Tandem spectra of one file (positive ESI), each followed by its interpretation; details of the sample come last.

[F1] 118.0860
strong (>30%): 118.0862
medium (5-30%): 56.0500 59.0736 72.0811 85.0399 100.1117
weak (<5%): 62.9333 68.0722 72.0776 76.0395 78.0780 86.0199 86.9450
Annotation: Composition C5H12NO2+; not identified further. Estimated probability 0.97. Elutes at 314 s.
Fragment ions: m/z 118.0862 C5H12NO2+ precursor; m/z 76.0395 C2H6NO2+; m/z 72.0811 C4H10N+; m/z 56.0500 C3H6N+

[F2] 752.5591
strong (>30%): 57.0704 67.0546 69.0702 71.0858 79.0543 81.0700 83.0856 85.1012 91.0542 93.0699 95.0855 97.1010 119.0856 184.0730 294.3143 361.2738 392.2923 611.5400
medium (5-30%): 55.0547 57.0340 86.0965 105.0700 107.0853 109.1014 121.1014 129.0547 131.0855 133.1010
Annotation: Composition C43H79NO7P+; not identified further. Class: Glycerophospholipids. Estimated probability 0.99. Elutes at 637 s.
Fragment ions: m/z 611.5400 C41H71O3+; m/z 361.2738 C23H37O3+; m/z 294.3143 C20H40N+; m/z 184.0730 C5H15NO4P+; m/z 133.1010 C10H13+; m/z 131.0855 C10H11+; m/z 129.0547 C6H9O3+; m/z 121.1014 C9H13+; m/z 119.0856 C9H11+; m/z 109.1014 C8H13+; m/z 107.0853 C8H11+; m/z 105.0700 C8H9+; m/z 97.1010 C7H13+; m/z 95.0855 C7H11+; m/z 93.0699 C7H9+; m/z 91.0542 C7H7+; m/z 86.0965 C5H12N+; m/z 85.1012 C6H13+; m/z 83.0856 C6H11+; m/z 81.0700 C6H9+; m/z 79.0543 C6H7+; m/z 71.0858 C5H11+; m/z 69.0702 C5H9+; m/z 67.0546 C5H7+; m/z 57.0704 C4H9+; m/z 57.0340 C3H5O+; m/z 55.0547 C4H7+

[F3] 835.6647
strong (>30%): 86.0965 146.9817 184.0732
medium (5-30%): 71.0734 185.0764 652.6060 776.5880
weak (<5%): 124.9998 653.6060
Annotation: Composition C47H93N2NaO6P+; not identified further. Class: Sphingolipids. Estimated probability 0.92. Elutes at 351 s.
Fragment ions: m/z 146.9817 C2H5NaO4P+; m/z 86.0965 C5H12N+

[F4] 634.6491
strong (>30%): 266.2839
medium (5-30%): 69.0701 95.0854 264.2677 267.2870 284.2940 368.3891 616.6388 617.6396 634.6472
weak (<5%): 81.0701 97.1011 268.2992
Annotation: Composition C42H84NO2+; not identified further. Estimated probability 1.00. Elutes at 233 s.
Fragment ions: m/z 634.6472 C42H84NO2+ precursor; m/z 616.6388 C42H82NO+; m/z 368.3891 C24H50NO+; m/z 284.2940 C18H38NO+; m/z 268.2992 C18H38N+; m/z 266.2839 C18H36N+; m/z 264.2677 C18H34N+; m/z 97.1011 C7H13+; m/z 95.0854 C7H11+; m/z 81.0701 C6H9+; m/z 69.0701 C5H9+

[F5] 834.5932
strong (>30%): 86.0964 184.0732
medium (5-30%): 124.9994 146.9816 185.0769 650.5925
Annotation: Lipid PC 40:6 (C48H84NO8P, [M+H]+); chains and positions are not fixed. Estimated probability 0.97. Elutes at 352 s.
Fragment ions: m/z 184.0732 C5H15NO4P+; m/z 124.9994 C2H6O4P+; m/z 86.0964 C5H12N+

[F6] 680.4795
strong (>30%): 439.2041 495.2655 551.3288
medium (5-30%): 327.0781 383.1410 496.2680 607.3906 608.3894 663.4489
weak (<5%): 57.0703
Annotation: Tris(2,4-di-tert-butylphenyl)phosphate, CC(C)(C)c1ccc(OP(=O)(Oc2ccc(C(C)(C)C)cc2C(C)(C)C)Oc2ccc(C(C)(C)C)cc2C(C)(C)C)c(C(C)(C)C)c1 or a close isomer (C42H63O4P, [M+NH4]+). Class: Organic phosphoric acids and derivatives. Estimated probability 0.94. Elutes at 230 s.
Fragment ions: m/z 608.3894 C37H55NO4P+; m/z 607.3906 C38H56O4P+; m/z 551.3288 C34H48O4P+; m/z 495.2655 C30H40O4P+; m/z 439.2041 C26H32O4P+; m/z 383.1410 C22H24O4P+; m/z 327.0781 C18H16O4P+; m/z 57.0703 C4H9+
Candidates for C42H63O4P [M+NH4]+, with the chance of each: 49% Tris(2,4-di-tert-butylphenyl)phosphate, CC(C)(C)c1ccc(OP(=O)(Oc2ccc(C(C)(C)C)cc2C(C)(C)C)Oc2ccc(C(C)(C)C)cc2C(C)(C)C)c(C(C)(C)C)c1; 51% other

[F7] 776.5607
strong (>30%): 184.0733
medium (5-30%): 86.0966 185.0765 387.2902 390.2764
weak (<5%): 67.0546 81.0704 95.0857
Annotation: Composition C45H79NO7P+; not identified further. Class: Glycerophospholipids. Estimated probability 0.98. Elutes at 638 s.
Fragment ions: m/z 390.2764 C20H41NO4P+; m/z 387.2902 C25H39O3+; m/z 184.0733 C5H15NO4P+; m/z 95.0857 C7H11+; m/z 86.0966 C5H12N+; m/z 81.0704 C6H9+; m/z 67.0546 C5H7+

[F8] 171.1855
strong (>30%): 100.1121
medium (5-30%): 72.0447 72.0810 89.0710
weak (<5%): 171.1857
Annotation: Ion C10H23N2+, likely [M+H]+ of C10H22N2; structure open. Estimated probability 0.90. Elutes at 639 s.
Fragment ions: m/z 171.1857 C10H23N2+ precursor; m/z 100.1121 C6H14N+; m/z 72.0810 C4H10N+

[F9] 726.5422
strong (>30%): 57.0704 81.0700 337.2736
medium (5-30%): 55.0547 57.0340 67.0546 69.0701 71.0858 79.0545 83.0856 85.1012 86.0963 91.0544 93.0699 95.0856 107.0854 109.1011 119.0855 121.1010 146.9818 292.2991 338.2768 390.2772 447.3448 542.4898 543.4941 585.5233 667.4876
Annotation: Lipid PE O-36:4 (C41H76NO7P, [M+H]+); chains and positions are not fixed. Estimated probability 0.92. Elutes at 636 s.
Fragment ions: m/z 585.5233 C39H69O3+; m/z 543.4941 C40H63+; m/z 447.3448 C28H47O4+; m/z 337.2736 C21H37O3+; m/z 292.2991 C20H38N+; m/z 121.1010 C9H13+; m/z 119.0855 C9H11+; m/z 109.1011 C8H13+; m/z 107.0854 C8H11+; m/z 95.0856 C7H11+; m/z 93.0699 C7H9+; m/z 91.0544 C7H7+; m/z 86.0963 C5H12N+; m/z 85.1012 C6H13+; m/z 83.0856 C6H11+; m/z 81.0700 C6H9+; m/z 79.0545 C6H7+; m/z 71.0858 C5H11+; m/z 69.0701 C5H9+; m/z 67.0546 C5H7+; m/z 57.0704 C4H9+; m/z 57.0340 C3H5O+; m/z 55.0547 C4H7+

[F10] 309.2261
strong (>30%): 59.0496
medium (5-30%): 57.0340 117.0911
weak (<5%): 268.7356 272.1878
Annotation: Ion C15H33O6+, likely [M+H]+ of C15H32O6; structure open. Class: Organooxygen compounds. Estimated probability 0.99. Elutes at 606 s.
Fragment ions: m/z 117.0911 C6H13O2+; m/z 59.0496 C3H7O+; m/z 57.0340 C3H5O+
Candidates for C15H32O6 [M+H]+, with the chance of each: 28% PPG (5), CC(O)COC(C)COC(C)COC(C)COC(C)CO; 8% CC(O)COCC(C)OC(C)COCC(C)OC(C)CO; 4% CC(O)COC(C)COCC(C)OCC(C)OCC(C)O; 3% OCCCOCCCOCCCOCCCOCCCO; 57% other

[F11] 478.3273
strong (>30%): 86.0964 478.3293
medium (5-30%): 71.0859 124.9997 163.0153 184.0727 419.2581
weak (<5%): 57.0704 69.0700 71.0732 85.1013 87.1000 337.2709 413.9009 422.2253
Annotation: Lipid LPC 16:0 (C24H50NO7P, [M+H-H2O]+); chains and positions are not fixed. Estimated probability 0.93. Elutes at 626 s.
Fragment ions: m/z 478.3293 C24H49NO6P+ precursor; m/z 419.2581 C21H40O6P+; m/z 184.0727 C5H15NO4P+; m/z 163.0153 C5H8O4P+; m/z 124.9997 C2H6O4P+; m/z 86.0964 C5H12N+; m/z 85.1013 C6H13+; m/z 71.0859 C5H11+; m/z 69.0700 C5H9+; m/z 57.0704 C4H9+

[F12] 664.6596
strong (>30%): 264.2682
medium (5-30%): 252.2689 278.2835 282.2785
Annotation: Lipid: Cer 18:1;O2/25:0 (C43H85NO3, [M+H]+). Elutes at 306 s.
Fragment ions: m/z 282.2785 C18H36NO+; m/z 278.2835 C19H36N+; m/z 264.2682 C18H34N+; m/z 252.2689 C17H34N+

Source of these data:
Instrument: Q Exactive
Run details: run type: blank; method: Kinetex 1.3 um C18
Data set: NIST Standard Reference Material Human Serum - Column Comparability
Keywords: GNPS, NIST, Serum, Chromatography
MassIVE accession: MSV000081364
